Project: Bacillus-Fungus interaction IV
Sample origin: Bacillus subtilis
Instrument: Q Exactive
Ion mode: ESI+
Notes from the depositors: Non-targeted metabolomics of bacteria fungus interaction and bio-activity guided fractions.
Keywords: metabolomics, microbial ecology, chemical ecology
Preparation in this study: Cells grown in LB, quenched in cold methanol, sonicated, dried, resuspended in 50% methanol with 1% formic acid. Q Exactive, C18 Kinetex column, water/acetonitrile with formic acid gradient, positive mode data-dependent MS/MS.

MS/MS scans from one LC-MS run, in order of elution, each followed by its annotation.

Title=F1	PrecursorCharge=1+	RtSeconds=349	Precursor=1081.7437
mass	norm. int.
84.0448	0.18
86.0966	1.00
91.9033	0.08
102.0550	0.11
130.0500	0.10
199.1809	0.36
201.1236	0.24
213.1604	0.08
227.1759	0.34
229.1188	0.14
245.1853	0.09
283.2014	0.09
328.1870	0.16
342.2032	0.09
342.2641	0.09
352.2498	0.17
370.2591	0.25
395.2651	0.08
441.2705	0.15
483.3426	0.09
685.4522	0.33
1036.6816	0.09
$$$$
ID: Ion C55H101N8O13+, likely [M+NH4]+ of C55H97N7O13; structure open. Likely class: Peptidomimetics. Estimated probability 0.94.
Fragment ions: 84.0448 = C4H6NO+; 86.0966 = C5H12N+; 102.0550 = C4H8NO2+; 130.0500 = C5H8NO3+; 199.1809 = C11H23N2O+; 201.1236 = C9H17N2O3+; 213.1604 = C11H21N2O2+; 227.1759 = C12H23N2O2+; 229.1188 = C10H17N2O4+; 283.2014 = C15H27N2O3+

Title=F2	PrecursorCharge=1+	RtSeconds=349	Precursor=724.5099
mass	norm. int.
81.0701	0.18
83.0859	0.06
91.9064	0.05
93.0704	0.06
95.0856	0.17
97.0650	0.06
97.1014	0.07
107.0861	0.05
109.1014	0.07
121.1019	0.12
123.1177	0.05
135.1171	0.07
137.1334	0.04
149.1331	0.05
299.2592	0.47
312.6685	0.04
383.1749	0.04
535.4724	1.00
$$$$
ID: [M+NH4]+ of PG 31:1, C37H71O10P (rule-based lipid annotation). Sum composition; the individual chains are not resolved.
Fragment ions: 81.0701 = C6H9+; 83.0859 = C6H11+; 93.0704 = C7H9+; 95.0856 = C7H11+; 97.0650 = C6H9O+; 97.1014 = C7H13+; 107.0861 = C8H11+; 109.1014 = C8H13+; 121.1019 = C9H13+; 123.1177 = C9H15+; 135.1171 = C10H15+; 137.1334 = C10H17+; 149.1331 = C11H17+; 299.2592 = C18H35O3+; 535.4724 = C34H63O4+ (loss of C3H12NO6P)

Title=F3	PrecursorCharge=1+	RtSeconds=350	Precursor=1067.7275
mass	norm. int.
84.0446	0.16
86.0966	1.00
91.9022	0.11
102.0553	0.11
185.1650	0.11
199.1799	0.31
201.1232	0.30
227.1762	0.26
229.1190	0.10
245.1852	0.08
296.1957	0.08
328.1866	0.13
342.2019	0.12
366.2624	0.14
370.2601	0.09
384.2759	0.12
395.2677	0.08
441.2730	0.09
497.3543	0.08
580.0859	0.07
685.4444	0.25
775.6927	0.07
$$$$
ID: Surfactin D, CC(C)CCCCCCCCCCC1CC(=O)NC(CCC(=O)O)C(=O)NC(CC(C)C)C(=O)NC(CC(C)C)C(=O)NC(C(C)C)C(=O)NC(CC(=O)O)C(=O)NC(CC(C)C)C(=O)NC(CC(C)C)C(=O)O1 or a close isomer (C54H95N7O13, [M+NH4]+). Likely class: Peptidomimetics. Estimated probability 0.95.
Fragment ions: 84.0446 = C4H6NO+; 86.0966 = C5H12N+; 102.0553 = C4H8NO2+; 185.1650 = C10H21N2O+; 199.1799 = C11H23N2O+; 201.1232 = C9H17N2O3+; 227.1762 = C12H23N2O2+; 328.1866 = C15H26N3O5+; 342.2019 = C16H28N3O5+; 366.2624 = C17H32N7O2+; 395.2677 = C21H31N8+
Possible structures for C54H95N7O13 [M+NH4]+ (probability): 0.14 Surfactin D, CC(C)CCCCCCCCCCC1CC(=O)NC(CCC(=O)O)C(=O)NC(CC(C)C)C(=O)NC(CC(C)C)C(=O)NC(C(C)C)C(=O)NC(CC(=O)O)C(=O)NC(CC(C)C)C(=O)NC(CC(C)C)C(=O)O1; 0.04 CCCCCCCCCCCCCC1CC(=O)NC(CCC(=O)O)C(=O)NC(CC(C)C)C(=O)NC(CC(C)C)C(=O)NC(C(C)C)C(=O)NC(CC(=O)O)C(=O)NC(CC(C)C)C(=O)NC(CC(C)C)C(=O)O1 (in silico); 0.82 other

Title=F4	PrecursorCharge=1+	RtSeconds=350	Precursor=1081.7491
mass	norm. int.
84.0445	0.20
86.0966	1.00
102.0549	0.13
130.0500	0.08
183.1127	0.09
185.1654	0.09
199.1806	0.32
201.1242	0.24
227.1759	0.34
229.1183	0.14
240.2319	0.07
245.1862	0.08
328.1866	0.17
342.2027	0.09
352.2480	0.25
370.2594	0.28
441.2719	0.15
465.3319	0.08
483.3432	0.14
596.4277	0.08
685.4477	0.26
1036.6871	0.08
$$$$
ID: Ion C55H101N8O13+, likely [M+NH4]+ of C55H97N7O13; structure open. Likely class: Peptidomimetics. Estimated probability 0.95.
Fragment ions: 84.0445 = C4H6NO+; 86.0966 = C5H12N+; 102.0549 = C4H8NO2+; 130.0500 = C5H8NO3+; 183.1127 = C9H15N2O2+; 185.1654 = C10H21N2O+; 199.1806 = C11H23N2O+; 201.1242 = C9H17N2O3+; 227.1759 = C12H23N2O2+; 229.1183 = C10H17N2O4+; 240.2319 = C15H30NO+; 245.1862 = C12H25N2O3+; 328.1866 = C15H26N3O5+; 352.2480 = C20H34NO4+; 1036.6871 = C53H94N7O13+ (loss of C2H7N)

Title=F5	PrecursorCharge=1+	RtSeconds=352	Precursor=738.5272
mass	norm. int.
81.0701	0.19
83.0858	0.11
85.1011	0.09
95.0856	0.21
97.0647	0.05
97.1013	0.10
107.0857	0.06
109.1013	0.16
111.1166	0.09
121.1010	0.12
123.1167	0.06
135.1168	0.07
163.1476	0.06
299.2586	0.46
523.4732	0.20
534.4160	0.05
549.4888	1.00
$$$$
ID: Level 3: PG 32:1 | C38H73O10P | [M+NH4]+. Only the total of carbons and double bonds is known.
Fragment ions: 81.0701 = C6H9+; 83.0858 = C6H11+; 85.1011 = C6H13+; 95.0856 = C7H11+; 97.0647 = C6H9O+; 97.1013 = C7H13+; 107.0857 = C8H11+; 109.1013 = C8H13+; 111.1166 = C8H15+; 121.1010 = C9H13+; 123.1167 = C9H15+; 135.1168 = C10H15+; 163.1476 = C12H19+; 299.2586 = C18H35O3+; 523.4732 = C33H63O4+; 549.4888 = C35H65O4+ (loss of C3H12NO6P)

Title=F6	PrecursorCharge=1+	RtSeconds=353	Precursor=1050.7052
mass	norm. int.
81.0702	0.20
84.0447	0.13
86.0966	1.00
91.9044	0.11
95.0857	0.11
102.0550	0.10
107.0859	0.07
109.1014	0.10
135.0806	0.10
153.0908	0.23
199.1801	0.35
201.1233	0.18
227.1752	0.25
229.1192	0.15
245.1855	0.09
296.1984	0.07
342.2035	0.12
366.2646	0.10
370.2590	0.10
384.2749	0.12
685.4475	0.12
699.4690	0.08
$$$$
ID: Tentative: Surfactin D (C54H95N7O13, [M+H]+), CC(C)CCCCCCCCCCC1CC(=O)NC(CCC(=O)O)C(=O)NC(CC(C)C)C(=O)NC(CC(C)C)C(=O)NC(C(C)C)C(=O)NC(CC(=O)O)C(=O)NC(CC(C)C)C(=O)NC(CC(C)C)C(=O)O1, or a close isomer. The spectrum does not place double bonds or branches.
Fragment ions: 84.0447 = C4H6NO+; 86.0966 = C5H12N+; 102.0550 = C4H8NO2+; 199.1801 = C11H23N2O+; 201.1233 = C9H17N2O3+; 227.1752 = C12H23N2O2+; 245.1855 = C12H25N2O3+

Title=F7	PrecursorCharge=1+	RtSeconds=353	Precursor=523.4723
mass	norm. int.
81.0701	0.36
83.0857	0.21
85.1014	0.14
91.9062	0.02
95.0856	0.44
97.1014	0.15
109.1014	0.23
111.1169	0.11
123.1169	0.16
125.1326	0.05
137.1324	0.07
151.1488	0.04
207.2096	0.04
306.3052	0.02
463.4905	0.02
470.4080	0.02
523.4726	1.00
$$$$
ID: Best ion formula, uncertain: C33H63O4+. Estimated probability 0.66.
Fragment ions: 81.0701 = C6H9+; 83.0857 = C6H11+; 85.1014 = C6H13+; 95.0856 = C7H11+; 97.1014 = C7H13+; 109.1014 = C8H13+; 111.1169 = C8H15+; 123.1169 = C9H15+; 125.1326 = C9H17+; 137.1324 = C10H17+; 151.1488 = C11H19+; 523.4726 = C33H63O4+ (precursor)

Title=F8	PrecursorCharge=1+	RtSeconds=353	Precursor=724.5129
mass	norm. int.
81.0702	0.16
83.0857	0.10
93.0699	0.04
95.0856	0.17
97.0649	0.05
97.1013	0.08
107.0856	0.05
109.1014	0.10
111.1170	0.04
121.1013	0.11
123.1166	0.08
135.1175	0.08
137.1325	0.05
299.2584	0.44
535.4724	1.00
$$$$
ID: Lipid: PG 31:1 (C37H71O10P, [M+NH4]+). Only the total of carbons and double bonds is known.
Fragment ions: 81.0702 = C6H9+; 83.0857 = C6H11+; 93.0699 = C7H9+; 95.0856 = C7H11+; 97.0649 = C6H9O+; 97.1013 = C7H13+; 107.0856 = C8H11+; 109.1014 = C8H13+; 111.1170 = C8H15+; 121.1013 = C9H13+; 123.1166 = C9H15+; 135.1175 = C10H15+; 137.1325 = C10H17+; 299.2584 = C18H35O3+; 535.4724 = C34H63O4+ (loss of C3H12NO6P)

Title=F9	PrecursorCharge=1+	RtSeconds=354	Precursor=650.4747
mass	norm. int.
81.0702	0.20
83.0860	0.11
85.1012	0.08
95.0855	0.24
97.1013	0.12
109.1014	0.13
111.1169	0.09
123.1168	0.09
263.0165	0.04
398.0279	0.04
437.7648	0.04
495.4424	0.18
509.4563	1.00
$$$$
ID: [M+H]+ of PE 29:0, C34H68NO8P (rule-based lipid annotation). Only the total of carbons and double bonds is known.
Fragment ions: 81.0702 = C6H9+; 83.0860 = C6H11+; 85.1012 = C6H13+; 95.0855 = C7H11+; 97.1013 = C7H13+; 109.1014 = C8H13+; 111.1169 = C8H15+; 123.1168 = C9H15+; 495.4424 = C31H59O4+ (loss of C3H10NO4P); 509.4563 = C32H61O4+ (loss of C2H8NO4P)

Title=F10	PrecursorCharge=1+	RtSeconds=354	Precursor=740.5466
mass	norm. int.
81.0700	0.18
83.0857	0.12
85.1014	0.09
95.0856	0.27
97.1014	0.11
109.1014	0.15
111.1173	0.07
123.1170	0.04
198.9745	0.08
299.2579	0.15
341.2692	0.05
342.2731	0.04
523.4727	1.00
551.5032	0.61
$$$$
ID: Fragments are those of a phosphatidylglycerol (or its isomer BMP). Mass fits PG 32:0, C38H75O10P, as [M+NH4]+. Only the total of carbons and double bonds is known.
Fragment ions: 81.0700 = C6H9+; 83.0857 = C6H11+; 85.1014 = C6H13+; 95.0856 = C7H11+; 97.1014 = C7H13+; 109.1014 = C8H13+; 111.1173 = C8H15+; 123.1170 = C9H15+; 299.2579 = C18H35O3+; 341.2692 = C20H37O4+; 523.4727 = C33H63O4+; 551.5032 = C35H67O4+ (loss of C3H12NO6P)

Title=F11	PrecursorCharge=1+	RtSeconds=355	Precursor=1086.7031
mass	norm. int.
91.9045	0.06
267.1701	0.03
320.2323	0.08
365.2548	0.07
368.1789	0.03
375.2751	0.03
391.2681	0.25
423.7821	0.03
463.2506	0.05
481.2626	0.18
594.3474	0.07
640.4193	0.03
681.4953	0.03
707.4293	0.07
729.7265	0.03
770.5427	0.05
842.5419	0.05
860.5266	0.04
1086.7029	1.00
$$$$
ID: Level 3: related to the [M+Na]+ ion of Surfactin B, CC(C)CCCCCCCCC1CC(=O)NC(CCC(=O)O)C(=O)NC(CC(C)C)C(=O)NC(CC(C)C)C(=O)NC(C(C)C)C(=O)NC(CC(=O)O)C(=O)NC(CC(C)C)C(=O)NC(CC(C)C)C(=O)O1, with +C3H6 (+42.0470 Da). Likely C55H97N7O13, observed as [M+Na]+. Treat the relationship as a lead only.
Fragment ions: 267.1701 = C14H23N2O3+; 1086.7029 = C55H97N7NaO13+ (precursor)

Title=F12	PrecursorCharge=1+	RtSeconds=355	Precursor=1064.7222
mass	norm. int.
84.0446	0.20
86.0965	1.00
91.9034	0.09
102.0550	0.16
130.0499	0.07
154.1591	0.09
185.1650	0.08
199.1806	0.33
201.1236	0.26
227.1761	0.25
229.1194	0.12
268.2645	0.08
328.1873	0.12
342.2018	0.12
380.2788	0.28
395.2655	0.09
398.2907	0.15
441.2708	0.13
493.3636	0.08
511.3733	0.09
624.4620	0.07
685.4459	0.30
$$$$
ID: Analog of Surfactin B (CC(C)CCCCCCCCC1CC(=O)NC(CCC(=O)O)C(=O)NC(CC(C)C)C(=O)NC(CC(C)C)C(=O)NC(C(C)C)C(=O)NC(CC(=O)O)C(=O)NC(CC(C)C)C(=O)NC(CC(C)C)C(=O)O1); mass difference +42.0470, +C3H6. So [M+H]+ of C55H97N7O13. Most simply C3H6 more (longer chain), position undetermined.
Fragment ions: 84.0446 = C4H6NO+; 86.0965 = C5H12N+; 102.0550 = C4H8NO2+; 130.0499 = C5H8NO3+; 154.1591 = C10H20N+; 185.1650 = C10H21N2O+; 199.1806 = C11H23N2O+; 201.1236 = C9H17N2O3+; 227.1761 = C12H23N2O2+; 268.2645 = C17H34NO+; 342.2018 = C16H28N3O5+

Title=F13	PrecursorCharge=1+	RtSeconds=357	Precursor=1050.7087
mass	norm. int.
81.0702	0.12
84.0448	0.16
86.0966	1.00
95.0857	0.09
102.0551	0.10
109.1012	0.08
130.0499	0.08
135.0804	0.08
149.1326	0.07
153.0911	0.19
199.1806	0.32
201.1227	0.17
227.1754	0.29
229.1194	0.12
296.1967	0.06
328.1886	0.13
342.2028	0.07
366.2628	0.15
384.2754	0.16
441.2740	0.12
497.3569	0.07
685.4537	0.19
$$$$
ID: Ion C54H96N7O13+, likely [M+H]+ of C54H95N7O13; structure open. Likely class: Peptidomimetics. Estimated probability 0.92.
Fragment ions: 81.0702 = C6H9+; 84.0448 = C4H6NO+; 86.0966 = C5H12N+; 95.0857 = C7H11+; 102.0551 = C4H8NO2+; 109.1012 = C8H13+; 130.0499 = C5H8NO3+; 135.0804 = C9H11O+; 149.1326 = C11H17+; 153.0911 = C9H13O2+; 199.1806 = C11H23N2O+; 201.1227 = C9H17N2O3+; 227.1754 = C12H23N2O2+; 296.1967 = C15H26N3O3+
Possible structures for C54H95N7O13 [M+H]+ (probability): 0.15 Surfactin D, CC(C)CCCCCCCCCCC1CC(=O)NC(CCC(=O)O)C(=O)NC(CC(C)C)C(=O)NC(CC(C)C)C(=O)NC(C(C)C)C(=O)NC(CC(=O)O)C(=O)NC(CC(C)C)C(=O)NC(CC(C)C)C(=O)O1; 0.14 CCCCCCCCCCCCCC1CC(=O)NC(CCC(=O)O)C(=O)NC(CC(C)C)C(=O)NC(CC(C)C)C(=O)NC(C(C)C)C(=O)NC(CC(=O)O)C(=O)NC(CC(C)C)C(=O)NC(CC(C)C)C(=O)O1 (in silico); 0.04 CCC(C)C1NC(=O)C(CC(C)C)NC(=O)C(CC(=O)O)NC(=O)C(C(C)C)NC(=O)C(CC(C)C)NC(=O)C(CC(C)C)NC(=O)C(CCC(=O)O)NC(=O)CC(CCCCCCCCCCC(C)C)OC1=O (in silico); 0.67 other

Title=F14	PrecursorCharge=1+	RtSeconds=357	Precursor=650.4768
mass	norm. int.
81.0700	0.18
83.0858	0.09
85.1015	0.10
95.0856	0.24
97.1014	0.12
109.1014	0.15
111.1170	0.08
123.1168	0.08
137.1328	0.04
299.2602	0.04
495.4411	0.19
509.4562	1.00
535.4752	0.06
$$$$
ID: Level 3: PE 29:0 | C34H68NO8P | [M+H]+.
Fragment ions: 81.0700 = C6H9+; 83.0858 = C6H11+; 85.1015 = C6H13+; 95.0856 = C7H11+; 97.1014 = C7H13+; 109.1014 = C8H13+; 111.1170 = C8H15+; 123.1168 = C9H15+; 137.1328 = C10H17+; 495.4411 = C31H59O4+ (loss of C3H10NO4P); 509.4562 = C32H61O4+ (loss of C2H8NO4P)

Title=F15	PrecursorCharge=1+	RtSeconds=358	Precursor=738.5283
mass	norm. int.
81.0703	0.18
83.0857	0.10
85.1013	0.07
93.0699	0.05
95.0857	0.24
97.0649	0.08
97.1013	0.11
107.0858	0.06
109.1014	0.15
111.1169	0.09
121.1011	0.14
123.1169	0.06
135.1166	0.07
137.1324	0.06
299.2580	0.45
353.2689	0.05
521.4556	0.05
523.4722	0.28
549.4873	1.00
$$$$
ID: phosphatidylglycerol (or its isomer BMP); PG 32:1; C38H73O10P; [M+NH4]+. Sum composition; the individual chains are not resolved.
Fragment ions: 81.0703 = C6H9+; 83.0857 = C6H11+; 85.1013 = C6H13+; 93.0699 = C7H9+; 95.0857 = C7H11+; 97.0649 = C6H9O+; 97.1013 = C7H13+; 107.0858 = C8H11+; 109.1014 = C8H13+; 111.1169 = C8H15+; 121.1011 = C9H13+; 123.1169 = C9H15+; 135.1166 = C10H15+; 137.1324 = C10H17+; 299.2580 = C18H35O3+; 353.2689 = C21H37O4+; 521.4556 = C33H61O4+; 523.4722 = C33H63O4+; 549.4873 = C35H65O4+ (loss of C3H12NO6P)

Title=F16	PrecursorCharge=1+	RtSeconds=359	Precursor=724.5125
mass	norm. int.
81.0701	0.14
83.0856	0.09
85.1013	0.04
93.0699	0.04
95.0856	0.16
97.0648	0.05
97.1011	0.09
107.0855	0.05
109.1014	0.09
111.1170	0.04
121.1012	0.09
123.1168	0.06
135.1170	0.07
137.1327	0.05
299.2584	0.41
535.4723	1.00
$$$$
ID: Lipid: PG 31:1 (C37H71O10P, [M+NH4]+). Sum composition; the individual chains are not resolved.
Fragment ions: 81.0701 = C6H9+; 83.0856 = C6H11+; 85.1013 = C6H13+; 93.0699 = C7H9+; 95.0856 = C7H11+; 97.0648 = C6H9O+; 97.1011 = C7H13+; 107.0855 = C8H11+; 109.1014 = C8H13+; 111.1170 = C8H15+; 121.1012 = C9H13+; 123.1168 = C9H15+; 135.1170 = C10H15+; 137.1327 = C10H17+; 299.2584 = C18H35O3+; 535.4723 = C34H63O4+ (loss of C3H12NO6P)

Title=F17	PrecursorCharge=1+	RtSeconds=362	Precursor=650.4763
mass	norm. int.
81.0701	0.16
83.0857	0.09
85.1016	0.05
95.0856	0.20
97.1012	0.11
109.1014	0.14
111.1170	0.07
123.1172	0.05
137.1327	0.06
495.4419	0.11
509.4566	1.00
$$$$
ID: PE 29:0, C34H68NO8P, [M+H]+; phosphatidylethanolamine by its class-specific fragments.
Fragment ions: 81.0701 = C6H9+; 83.0857 = C6H11+; 85.1016 = C6H13+; 95.0856 = C7H11+; 97.1012 = C7H13+; 109.1014 = C8H13+; 111.1170 = C8H15+; 123.1172 = C9H15+; 137.1327 = C10H17+; 495.4419 = C31H59O4+ (loss of C3H10NO4P); 509.4566 = C32H61O4+ (loss of C2H8NO4P)

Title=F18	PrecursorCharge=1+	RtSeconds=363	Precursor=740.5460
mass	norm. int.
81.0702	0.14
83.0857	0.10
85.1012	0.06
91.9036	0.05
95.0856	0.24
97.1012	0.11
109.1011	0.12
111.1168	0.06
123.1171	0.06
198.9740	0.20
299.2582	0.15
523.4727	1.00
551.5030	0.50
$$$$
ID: PG 32:0, C38H75O10P, [M+NH4]+; phosphatidylglycerol (or its isomer BMP) by its class-specific fragments.
Fragment ions: 81.0702 = C6H9+; 83.0857 = C6H11+; 85.1012 = C6H13+; 95.0856 = C7H11+; 97.1012 = C7H13+; 109.1011 = C8H13+; 111.1168 = C8H15+; 123.1171 = C9H15+; 299.2582 = C18H35O3+; 523.4727 = C33H63O4+; 551.5030 = C35H67O4+ (loss of C3H12NO6P)

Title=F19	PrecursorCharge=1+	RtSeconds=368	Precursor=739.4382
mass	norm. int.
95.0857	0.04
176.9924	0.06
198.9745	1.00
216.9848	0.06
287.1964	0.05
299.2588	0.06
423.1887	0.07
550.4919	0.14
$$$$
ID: Not annotated.

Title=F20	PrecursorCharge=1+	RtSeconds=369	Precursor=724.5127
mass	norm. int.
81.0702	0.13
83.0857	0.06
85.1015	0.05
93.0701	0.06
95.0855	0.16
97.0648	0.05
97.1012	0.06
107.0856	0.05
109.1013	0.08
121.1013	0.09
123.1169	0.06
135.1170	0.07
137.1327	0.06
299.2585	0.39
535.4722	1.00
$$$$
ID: Lipid: PG 31:1 (C37H71O10P, [M+NH4]+). Only the total of carbons and double bonds is known.
Fragment ions: 81.0702 = C6H9+; 83.0857 = C6H11+; 85.1015 = C6H13+; 93.0701 = C7H9+; 95.0855 = C7H11+; 97.0648 = C6H9O+; 97.1012 = C7H13+; 107.0856 = C8H11+; 109.1013 = C8H13+; 121.1013 = C9H13+; 123.1169 = C9H15+; 135.1170 = C10H15+; 137.1327 = C10H17+; 299.2585 = C18H35O3+; 535.4722 = C34H63O4+ (loss of C3H12NO6P)

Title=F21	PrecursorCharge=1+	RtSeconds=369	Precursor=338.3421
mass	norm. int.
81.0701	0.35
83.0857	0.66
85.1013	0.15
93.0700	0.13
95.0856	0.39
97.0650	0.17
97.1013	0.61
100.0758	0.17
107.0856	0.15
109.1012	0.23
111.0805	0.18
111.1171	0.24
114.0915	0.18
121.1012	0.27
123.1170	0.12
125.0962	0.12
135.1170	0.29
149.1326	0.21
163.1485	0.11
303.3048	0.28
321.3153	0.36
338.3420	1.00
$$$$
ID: The ion is C22H44NO+. Likely class: Fatty Acyls. May be an in-source fragment. Estimated probability 1.00.
Fragment ions: 81.0701 = C6H9+; 83.0857 = C6H11+; 85.1013 = C6H13+; 93.0700 = C7H9+; 95.0856 = C7H11+; 97.0650 = C6H9O+; 97.1013 = C7H13+; 100.0758 = C5H10NO+; 107.0856 = C8H11+; 109.1012 = C8H13+; 111.0805 = C7H11O+; 111.1171 = C8H15+; 114.0915 = C6H12NO+; 121.1012 = C9H13+; 123.1170 = C9H15+; 125.0962 = C8H13O+; 135.1170 = C10H15+; 149.1326 = C11H17+ (loss of C11H27NO); 163.1485 = C12H19+ (loss of C10H25NO); 303.3048 = C22H39+ (loss of H2O + NH3); 321.3153 = C22H41O+ (loss of NH3); 338.3420 = C22H44NO+ (precursor)

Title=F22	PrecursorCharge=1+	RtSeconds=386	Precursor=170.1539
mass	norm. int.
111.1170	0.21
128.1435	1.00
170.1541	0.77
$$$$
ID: Ion C10H20NO+, likely [M+H]+ of C10H19NO; structure open. Estimated probability 0.92.
Fragment ions: 111.1170 = C8H15+ (loss of C2H5NO); 128.1435 = C8H18N+ (loss of C2H2O); 170.1541 = C10H20NO+ (precursor)

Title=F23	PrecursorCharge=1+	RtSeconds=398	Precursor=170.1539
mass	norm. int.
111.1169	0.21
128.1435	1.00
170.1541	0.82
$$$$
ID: Ion C10H20NO+, likely [M+H]+ of C10H19NO; structure open. Estimated probability 0.92.
Fragment ions: 111.1169 = C8H15+ (loss of C2H5NO); 128.1435 = C8H18N+ (loss of C2H2O); 170.1541 = C10H20NO+ (precursor)

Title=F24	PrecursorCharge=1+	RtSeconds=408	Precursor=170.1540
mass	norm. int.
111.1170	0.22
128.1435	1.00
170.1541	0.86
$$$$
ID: Ion C10H20NO+, likely [M+H]+ of C10H19NO; structure open. Estimated probability 0.90.
Fragment ions: 111.1170 = C8H15+ (loss of C2H5NO); 128.1435 = C8H18N+ (loss of C2H2O); 170.1541 = C10H20NO+ (precursor)
Possible structures for C10H19NO [M+H]+ (probability): 0.30 N-oct-7-enylacetamide, C=CCCCCCCNC(C)=O; 0.70 other

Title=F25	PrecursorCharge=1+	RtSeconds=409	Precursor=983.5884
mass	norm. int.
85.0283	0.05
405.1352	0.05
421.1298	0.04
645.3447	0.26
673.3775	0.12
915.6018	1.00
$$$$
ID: No confident match or formula.
